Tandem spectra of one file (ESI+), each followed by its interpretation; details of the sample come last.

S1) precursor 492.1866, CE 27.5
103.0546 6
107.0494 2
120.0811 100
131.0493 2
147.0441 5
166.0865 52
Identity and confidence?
Level 4: C24H30NO10+.
Annotated peaks: 103.0546 C8H7+; 147.0441 C9H7O2+; 166.0865 C9H12NO2+

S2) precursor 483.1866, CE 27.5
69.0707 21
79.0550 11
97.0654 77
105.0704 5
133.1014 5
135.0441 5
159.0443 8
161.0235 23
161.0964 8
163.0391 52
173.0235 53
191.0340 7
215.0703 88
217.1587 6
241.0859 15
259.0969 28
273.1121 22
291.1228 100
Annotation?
C23H31O11+; most likely C23H30O11 as [M+H]+. No structure assigned. Confidence 0.92.
Annotated peaks: 69.0707 C5H9+; 79.0550 C6H7+; 97.0654 C6H9O+; 105.0704 C8H9+; 133.1014 C10H13+; 135.0441 C8H7O2+; 159.0443 C10H7O2+; 161.0235 C9H5O3+; 161.0964 C11H13O+; 163.0391 C9H7O3+; 191.0340 C10H7O4+; 215.0703 C13H11O3+; 217.1587 C15H21O+; 241.0859 C15H13O3+; 259.0969 C15H15O4+; 273.1121 C16H17O4+; 291.1228 C16H19O5+

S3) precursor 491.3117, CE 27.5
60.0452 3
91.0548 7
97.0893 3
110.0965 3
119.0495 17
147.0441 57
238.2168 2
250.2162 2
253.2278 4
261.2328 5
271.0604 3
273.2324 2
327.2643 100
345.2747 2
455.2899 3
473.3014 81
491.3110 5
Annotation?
Ion formula probably C27H43N2O6+. Confidence 0.80.
Annotated peaks: 91.0548 C7H7+; 119.0495 C8H7O+; 147.0441 C9H7O2+; 253.2278 C15H29N2O+; 261.2328 C17H29N2+; 327.2643 C18H35N2O3+; 473.3014 C27H41N2O5+ (H2O lost); 491.3110 precursor

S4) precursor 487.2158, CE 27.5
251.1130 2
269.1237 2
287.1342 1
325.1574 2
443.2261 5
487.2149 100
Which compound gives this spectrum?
No confident match or formula.

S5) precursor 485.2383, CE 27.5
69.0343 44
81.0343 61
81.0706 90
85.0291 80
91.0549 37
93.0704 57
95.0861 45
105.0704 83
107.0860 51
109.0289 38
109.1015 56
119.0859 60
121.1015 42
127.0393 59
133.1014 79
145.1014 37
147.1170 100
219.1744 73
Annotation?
Composition C24H37O10+; not identified further. Confidence 0.98.
Annotated peaks: 69.0343 C4H5O+; 81.0343 C5H5O+; 81.0706 C6H9+; 85.0291 C4H5O2+; 91.0549 C7H7+; 93.0704 C7H9+; 95.0861 C7H11+; 105.0704 C8H9+; 107.0860 C8H11+; 109.0289 C6H5O2+; 109.1015 C8H13+; 119.0859 C9H11+; 121.1015 C9H13+; 127.0393 C6H7O3+; 133.1014 C10H13+; 145.1014 C11H13+; 147.1170 C11H15+; 219.1744 C15H23O+

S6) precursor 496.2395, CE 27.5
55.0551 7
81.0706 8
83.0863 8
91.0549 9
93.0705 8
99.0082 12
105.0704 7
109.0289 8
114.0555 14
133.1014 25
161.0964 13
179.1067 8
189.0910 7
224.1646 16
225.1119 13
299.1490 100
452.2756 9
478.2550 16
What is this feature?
C21H38NO12+; most likely C21H34O12 as [M+NH4]+. No structure assigned. Confidence 0.97.
Annotated peaks: 55.0551 C4H7+; 81.0706 C6H9+; 83.0863 C6H11+; 91.0549 C7H7+; 93.0705 C7H9+; 99.0082 C4H3O3+; 105.0704 C8H9+; 109.0289 C6H5O2+; 133.1014 C10H13+; 161.0964 C11H13O+; 179.1067 C11H15O2+; 189.0910 C12H13O2+; 224.1646 C13H22NO2+; 225.1119 C12H17O4+; 299.1490 C15H23O6+

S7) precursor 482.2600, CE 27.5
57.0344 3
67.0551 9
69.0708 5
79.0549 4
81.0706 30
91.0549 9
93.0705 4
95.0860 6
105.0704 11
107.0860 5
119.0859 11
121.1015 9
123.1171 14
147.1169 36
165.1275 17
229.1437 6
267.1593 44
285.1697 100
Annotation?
C21H40NO11+; most likely C21H36O11 as [M+NH4]+. No structure assigned. Confidence 0.93.
Annotated peaks: 67.0551 C5H7+; 69.0708 C5H9+; 79.0549 C6H7+; 81.0706 C6H9+; 91.0549 C7H7+; 93.0705 C7H9+; 95.0860 C7H11+; 105.0704 C8H9+; 107.0860 C8H11+; 119.0859 C9H11+; 121.1015 C9H13+; 123.1171 C9H15+; 147.1169 C11H15+; 165.1275 C11H17O+; 229.1437 C12H21O4+; 285.1697 C15H25O5+

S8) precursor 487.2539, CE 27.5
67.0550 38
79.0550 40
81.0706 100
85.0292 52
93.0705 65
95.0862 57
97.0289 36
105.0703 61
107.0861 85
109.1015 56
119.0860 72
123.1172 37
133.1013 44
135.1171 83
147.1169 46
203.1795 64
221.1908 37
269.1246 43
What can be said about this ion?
Composition C24H39O10+; not identified further. Confidence 0.95.
Annotated peaks: 67.0550 C5H7+; 79.0550 C6H7+; 81.0706 C6H9+; 85.0292 C4H5O2+; 93.0705 C7H9+; 95.0862 C7H11+; 97.0289 C5H5O2+; 105.0703 C8H9+; 107.0861 C8H11+; 109.1015 C8H13+; 119.0860 C9H11+; 123.1172 C9H15+; 133.1013 C10H13+; 135.1171 C10H15+; 147.1169 C11H15+; 203.1795 C15H23+; 221.1908 C15H25O+; 269.1246 C10H21O8+

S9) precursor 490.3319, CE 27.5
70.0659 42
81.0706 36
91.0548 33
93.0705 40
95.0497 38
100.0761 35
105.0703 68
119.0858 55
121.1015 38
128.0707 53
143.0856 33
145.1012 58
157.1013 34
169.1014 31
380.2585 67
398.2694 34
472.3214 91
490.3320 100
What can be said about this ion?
Formula only (level 4): ion C32H44NO3+; adduct uncertain.
Annotated peaks: 70.0659 C4H8N+; 81.0706 C6H9+; 91.0548 C7H7+; 93.0705 C7H9+; 95.0497 C6H7O+; 100.0761 C5H10NO+; 105.0703 C8H9+; 119.0858 C9H11+; 121.1015 C9H13+; 128.0707 C6H10NO2+; 143.0856 C11H11+; 145.1012 C11H13+; 157.1013 C12H13+; 169.1014 C13H13+; 380.2585 C25H34NO2+; 398.2694 C25H36NO3+ (C7H8 lost); 472.3214 C32H42NO2+ (H2O lost); 490.3320 precursor

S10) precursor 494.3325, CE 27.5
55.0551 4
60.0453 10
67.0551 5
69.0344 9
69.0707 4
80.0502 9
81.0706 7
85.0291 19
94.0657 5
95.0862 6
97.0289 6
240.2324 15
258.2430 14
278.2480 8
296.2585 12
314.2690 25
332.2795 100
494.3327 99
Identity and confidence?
Composition C24H48NO9+; not identified further. Confidence 1.00.
Annotated peaks: 55.0551 C4H7+; 60.0453 C2H6NO+; 67.0551 C5H7+; 69.0344 C4H5O+; 69.0707 C5H9+; 80.0502 C5H6N+; 81.0706 C6H9+; 85.0291 C4H5O2+; 94.0657 C6H8N+; 95.0862 C7H11+; 97.0289 C5H5O2+; 240.2324 C15H30NO+; 258.2430 C15H32NO2+; 296.2585 C18H34NO2+; 314.2690 C18H36NO3+; 332.2795 C18H38NO4+; 494.3327 precursor

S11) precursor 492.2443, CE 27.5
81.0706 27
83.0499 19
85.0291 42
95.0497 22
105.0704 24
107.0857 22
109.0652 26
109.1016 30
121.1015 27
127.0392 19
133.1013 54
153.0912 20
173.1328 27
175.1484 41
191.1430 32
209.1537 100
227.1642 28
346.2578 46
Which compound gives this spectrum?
C22H38NO11+; most likely C22H34O11 as [M+NH4]+. No structure assigned. Confidence 0.97.
Annotated peaks: 81.0706 C6H9+; 83.0499 C5H7O+; 85.0291 C4H5O2+; 95.0497 C6H7O+; 105.0704 C8H9+; 107.0857 C8H11+; 109.0652 C7H9O+; 109.1016 C8H13+; 121.1015 C9H13+; 127.0392 C6H7O3+; 133.1013 C10H13+; 153.0912 C9H13O2+; 173.1328 C13H17+; 175.1484 C13H19+; 191.1430 C13H19O+; 209.1537 C13H21O2+; 227.1642 C13H23O3+

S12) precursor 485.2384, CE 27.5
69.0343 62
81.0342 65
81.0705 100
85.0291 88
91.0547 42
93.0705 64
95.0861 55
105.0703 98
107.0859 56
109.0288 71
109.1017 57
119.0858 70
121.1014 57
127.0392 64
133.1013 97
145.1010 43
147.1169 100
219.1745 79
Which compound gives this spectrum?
Composition C24H37O10+; not identified further. Confidence 0.98.
Annotated peaks: 69.0343 C4H5O+; 81.0342 C5H5O+; 81.0705 C6H9+; 85.0291 C4H5O2+; 91.0547 C7H7+; 93.0705 C7H9+; 95.0861 C7H11+; 105.0703 C8H9+; 107.0859 C8H11+; 109.0288 C6H5O2+; 109.1017 C8H13+; 119.0858 C9H11+; 121.1014 C9H13+; 127.0392 C6H7O3+; 133.1013 C10H13+; 145.1010 C11H13+; 147.1169 C11H15+; 219.1745 C15H23O+

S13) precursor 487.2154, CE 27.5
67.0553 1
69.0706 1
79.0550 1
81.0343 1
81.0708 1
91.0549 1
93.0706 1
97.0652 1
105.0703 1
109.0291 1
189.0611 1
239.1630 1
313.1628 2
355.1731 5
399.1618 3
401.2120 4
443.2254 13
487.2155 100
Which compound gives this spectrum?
C21H36NaO11+; most likely C21H36O11 as [M+Na]+. No structure assigned. Confidence 0.92.
Annotated peaks: 67.0553 C5H7+; 69.0706 C5H9+; 79.0550 C6H7+; 81.0343 C5H5O+; 81.0708 C6H9+; 91.0549 C7H7+; 93.0706 C7H9+; 97.0652 C6H9O+; 105.0703 C8H9+; 109.0291 C6H5O2+; 239.1630 C12H24NaO3+; 313.1628 C14H26NaO6+; 355.1731 C16H28NaO7+; 443.2254 C20H36NaO9+ (CO2 lost); 487.2155 precursor

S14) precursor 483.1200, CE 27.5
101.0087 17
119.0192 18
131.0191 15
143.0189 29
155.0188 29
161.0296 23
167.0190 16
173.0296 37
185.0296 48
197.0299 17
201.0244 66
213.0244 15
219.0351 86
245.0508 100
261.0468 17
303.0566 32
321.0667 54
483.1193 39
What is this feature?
Unknown.

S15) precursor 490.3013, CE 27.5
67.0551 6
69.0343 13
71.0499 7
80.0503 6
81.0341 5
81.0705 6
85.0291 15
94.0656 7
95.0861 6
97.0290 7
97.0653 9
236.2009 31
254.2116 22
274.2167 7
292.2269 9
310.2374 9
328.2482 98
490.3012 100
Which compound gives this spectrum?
C24H44NO9+; most likely C24H43NO9 as [M+H]+. No structure assigned. Confidence 0.82.
Annotated peaks: 67.0551 C5H7+; 69.0343 C4H5O+; 71.0499 C4H7O+; 80.0503 C5H6N+; 81.0341 C5H5O+; 81.0705 C6H9+; 85.0291 C4H5O2+; 94.0656 C6H8N+; 95.0861 C7H11+; 97.0290 C5H5O2+; 97.0653 C6H9O+; 236.2009 C15H26NO+; 254.2116 C15H28NO2+; 328.2482 C18H34NO4+; 490.3012 precursor

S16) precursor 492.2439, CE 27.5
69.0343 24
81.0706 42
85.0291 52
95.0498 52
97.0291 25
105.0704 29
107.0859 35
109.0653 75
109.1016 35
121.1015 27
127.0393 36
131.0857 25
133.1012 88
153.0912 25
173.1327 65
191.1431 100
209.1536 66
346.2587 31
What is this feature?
C22H38NO11+; most likely C22H34O11 as [M+NH4]+. No structure assigned. Confidence 0.98.
Annotated peaks: 69.0343 C4H5O+; 81.0706 C6H9+; 85.0291 C4H5O2+; 95.0498 C6H7O+; 97.0291 C5H5O2+; 105.0704 C8H9+; 107.0859 C8H11+; 109.0653 C7H9O+; 109.1016 C8H13+; 121.1015 C9H13+; 127.0393 C6H7O3+; 131.0857 C10H11+; 133.1012 C10H13+; 153.0912 C9H13O2+; 173.1327 C13H17+; 191.1431 C13H19O+; 209.1536 C13H21O2+

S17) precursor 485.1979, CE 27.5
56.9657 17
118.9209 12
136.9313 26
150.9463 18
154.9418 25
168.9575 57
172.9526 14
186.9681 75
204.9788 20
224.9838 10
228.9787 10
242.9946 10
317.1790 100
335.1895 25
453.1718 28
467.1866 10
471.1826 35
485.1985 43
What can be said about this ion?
No annotation.

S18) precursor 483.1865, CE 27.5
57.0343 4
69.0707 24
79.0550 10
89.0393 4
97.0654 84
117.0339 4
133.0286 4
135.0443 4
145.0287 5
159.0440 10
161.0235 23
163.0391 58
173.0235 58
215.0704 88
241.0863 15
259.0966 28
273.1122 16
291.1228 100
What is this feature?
C23H31O11+; most likely C23H30O11 as [M+H]+. No structure assigned. Confidence 0.92.
Annotated peaks: 69.0707 C5H9+; 79.0550 C6H7+; 97.0654 C6H9O+; 135.0443 C8H7O2+; 145.0287 C9H5O2+; 159.0440 C10H7O2+; 161.0235 C9H5O3+; 163.0391 C9H7O3+; 215.0704 C13H11O3+; 241.0863 C15H13O3+; 259.0966 C15H15O4+; 273.1122 C16H17O4+; 291.1228 C16H19O5+

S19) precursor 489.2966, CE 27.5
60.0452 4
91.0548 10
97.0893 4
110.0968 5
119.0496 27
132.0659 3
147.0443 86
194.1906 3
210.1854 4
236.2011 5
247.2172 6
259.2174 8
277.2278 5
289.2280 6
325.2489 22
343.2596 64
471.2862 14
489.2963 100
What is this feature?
C27H41N2O6+; most likely C27H40N2O6 as [M+H]+. No structure assigned. Confidence 0.94.
Annotated peaks: 60.0452 C2H6NO+; 91.0548 C7H7+; 110.0968 C7H12N+; 119.0496 C8H7O+; 147.0443 C9H7O2+; 210.1854 C13H24NO+; 236.2011 C15H26NO+; 247.2172 C16H27N2+; 259.2174 C17H27N2+; 277.2278 C17H29N2O+; 289.2280 C18H29N2O+; 325.2489 C18H33N2O3+; 343.2596 C18H35N2O4+; 471.2862 C27H39N2O5+ (H2O lost); 489.2963 precursor

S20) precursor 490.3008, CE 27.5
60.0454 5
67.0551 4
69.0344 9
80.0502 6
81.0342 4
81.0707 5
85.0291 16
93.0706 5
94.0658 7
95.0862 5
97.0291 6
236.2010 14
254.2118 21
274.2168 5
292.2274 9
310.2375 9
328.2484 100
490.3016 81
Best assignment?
Composition C24H44NO9+; not identified further. Confidence 0.99.
Annotated peaks: 60.0454 C2H6NO+; 67.0551 C5H7+; 69.0344 C4H5O+; 80.0502 C5H6N+; 81.0342 C5H5O+; 81.0707 C6H9+; 85.0291 C4H5O2+; 93.0706 C7H9+; 94.0658 C6H8N+; 95.0862 C7H11+; 97.0291 C5H5O2+; 236.2010 C15H26NO+; 254.2118 C15H28NO2+; 292.2274 C18H30NO2+; 328.2484 C18H34NO4+; 490.3016 precursor

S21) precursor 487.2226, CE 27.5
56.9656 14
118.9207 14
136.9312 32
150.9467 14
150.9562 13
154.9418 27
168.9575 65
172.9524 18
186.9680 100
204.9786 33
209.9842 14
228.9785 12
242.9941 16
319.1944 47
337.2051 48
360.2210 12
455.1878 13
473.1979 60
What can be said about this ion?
Not annotated.

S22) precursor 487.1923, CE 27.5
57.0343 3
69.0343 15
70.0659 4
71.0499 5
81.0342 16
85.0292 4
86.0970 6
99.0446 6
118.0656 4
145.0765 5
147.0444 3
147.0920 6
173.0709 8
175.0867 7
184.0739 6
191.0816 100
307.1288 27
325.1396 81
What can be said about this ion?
Composition C21H31N2O11+; not identified further. Confidence 0.94.
Annotated peaks: 69.0343 C4H5O+; 71.0499 C4H7O+; 81.0342 C5H5O+; 86.0970 C5H12N+; 99.0446 C5H7O2+; 145.0765 C9H9N2+; 147.0920 C9H11N2+; 173.0709 C10H9N2O+; 175.0867 C10H11N2O+; 191.0816 C10H11N2O2+; 307.1288 C15H19N2O5+; 325.1396 C15H21N2O6+

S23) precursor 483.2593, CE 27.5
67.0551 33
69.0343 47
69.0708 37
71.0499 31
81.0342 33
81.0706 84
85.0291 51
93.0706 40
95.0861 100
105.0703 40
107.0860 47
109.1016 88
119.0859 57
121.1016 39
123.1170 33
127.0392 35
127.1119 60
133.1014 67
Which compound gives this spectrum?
Composition C25H39O9+; not identified further. Confidence 0.97.
Annotated peaks: 67.0551 C5H7+; 69.0343 C4H5O+; 69.0708 C5H9+; 71.0499 C4H7O+; 81.0342 C5H5O+; 81.0706 C6H9+; 85.0291 C4H5O2+; 93.0706 C7H9+; 95.0861 C7H11+; 105.0703 C8H9+; 107.0860 C8H11+; 109.1016 C8H13+; 119.0859 C9H11+; 121.1016 C9H13+; 123.1170 C9H15+; 127.0392 C6H7O3+; 127.1119 C8H15O+; 133.1014 C10H13+

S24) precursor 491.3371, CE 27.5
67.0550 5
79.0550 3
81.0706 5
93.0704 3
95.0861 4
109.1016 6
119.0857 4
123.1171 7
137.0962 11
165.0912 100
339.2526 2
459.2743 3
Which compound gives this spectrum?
Ion formula probably C29H47O6+. Confidence 0.83.
Annotated peaks: 67.0550 C5H7+; 81.0706 C6H9+; 109.1016 C8H13+; 123.1171 C9H15+; 137.0962 C9H13O+; 165.0912 C10H13O2+

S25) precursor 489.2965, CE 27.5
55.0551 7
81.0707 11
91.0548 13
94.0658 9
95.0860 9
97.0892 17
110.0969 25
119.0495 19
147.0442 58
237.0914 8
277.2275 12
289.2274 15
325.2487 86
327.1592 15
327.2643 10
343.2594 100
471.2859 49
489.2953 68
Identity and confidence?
C27H41N2O6+; most likely C27H40N2O6 as [M+H]+. No structure assigned. Class: Cinnamic acids and derivatives. Confidence 0.92.
Annotated peaks: 55.0551 C4H7+; 81.0707 C6H9+; 91.0548 C7H7+; 94.0658 C6H8N+; 95.0860 C7H11+; 110.0969 C7H12N+; 119.0495 C8H7O+; 147.0442 C9H7O2+; 237.0914 C16H13O2+; 277.2275 C17H29N2O+; 289.2274 C18H29N2O+; 325.2487 C18H33N2O3+; 327.1592 C20H23O4+; 327.2643 C18H35N2O3+; 343.2594 C18H35N2O4+; 471.2859 C27H39N2O5+ (H2O lost); 489.2953 precursor

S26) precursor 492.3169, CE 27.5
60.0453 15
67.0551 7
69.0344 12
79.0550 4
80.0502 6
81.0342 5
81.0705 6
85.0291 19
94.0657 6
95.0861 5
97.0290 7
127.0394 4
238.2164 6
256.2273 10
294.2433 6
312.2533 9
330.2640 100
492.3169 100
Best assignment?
C24H46NO9+; most likely C24H45NO9 as [M+H]+. No structure assigned. Confidence 0.84.
Annotated peaks: 60.0453 C2H6NO+; 67.0551 C5H7+; 69.0344 C4H5O+; 79.0550 C6H7+; 80.0502 C5H6N+; 81.0342 C5H5O+; 81.0705 C6H9+; 85.0291 C4H5O2+; 94.0657 C6H8N+; 95.0861 C7H11+; 97.0290 C5H5O2+; 127.0394 C6H7O3+; 238.2164 C15H28NO+; 256.2273 C15H30NO2+; 294.2433 C18H32NO2+; 312.2533 C18H34NO3+; 330.2640 C18H36NO4+; 492.3169 precursor

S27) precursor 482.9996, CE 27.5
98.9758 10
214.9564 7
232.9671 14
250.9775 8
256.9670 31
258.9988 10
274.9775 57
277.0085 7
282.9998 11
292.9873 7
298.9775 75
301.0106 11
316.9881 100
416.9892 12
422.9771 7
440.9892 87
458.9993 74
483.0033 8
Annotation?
No annotation.

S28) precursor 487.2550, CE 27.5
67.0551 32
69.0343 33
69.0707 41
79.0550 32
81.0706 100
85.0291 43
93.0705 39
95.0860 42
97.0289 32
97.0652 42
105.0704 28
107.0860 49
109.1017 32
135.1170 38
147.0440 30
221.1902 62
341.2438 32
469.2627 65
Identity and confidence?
Composition C24H39O10+; not identified further. Confidence 0.95.
Annotated peaks: 67.0551 C5H7+; 69.0343 C4H5O+; 69.0707 C5H9+; 79.0550 C6H7+; 81.0706 C6H9+; 85.0291 C4H5O2+; 93.0705 C7H9+; 95.0860 C7H11+; 97.0289 C5H5O2+; 97.0652 C6H9O+; 105.0704 C8H9+; 107.0860 C8H11+; 109.1017 C8H13+; 135.1170 C10H15+; 147.0440 C9H7O2+; 221.1902 C15H25O+

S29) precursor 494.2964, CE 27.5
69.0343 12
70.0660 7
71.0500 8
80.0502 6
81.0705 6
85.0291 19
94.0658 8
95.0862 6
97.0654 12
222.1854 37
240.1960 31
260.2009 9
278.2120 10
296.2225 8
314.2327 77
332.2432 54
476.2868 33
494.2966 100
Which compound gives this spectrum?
Composition C23H44NO10+; not identified further. Confidence 1.00.
Annotated peaks: 69.0343 C4H5O+; 70.0660 C4H8N+; 71.0500 C4H7O+; 80.0502 C5H6N+; 81.0705 C6H9+; 85.0291 C4H5O2+; 94.0658 C6H8N+; 95.0862 C7H11+; 97.0654 C6H9O+; 222.1854 C14H24NO+; 240.1960 C14H26NO2+; 260.2009 C17H26NO+; 296.2225 C17H30NO3+; 314.2327 C17H32NO4+; 332.2432 C17H34NO5+; 476.2868 C23H42NO9+ (H2O lost); 494.2966 precursor

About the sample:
Source given for the study: Broussonetia papyrifera
Mass spectrometer: Q Exactive
Dataset: Reference metabolome of Broussonetia papyrifera, several tissues, redundant spectra removed
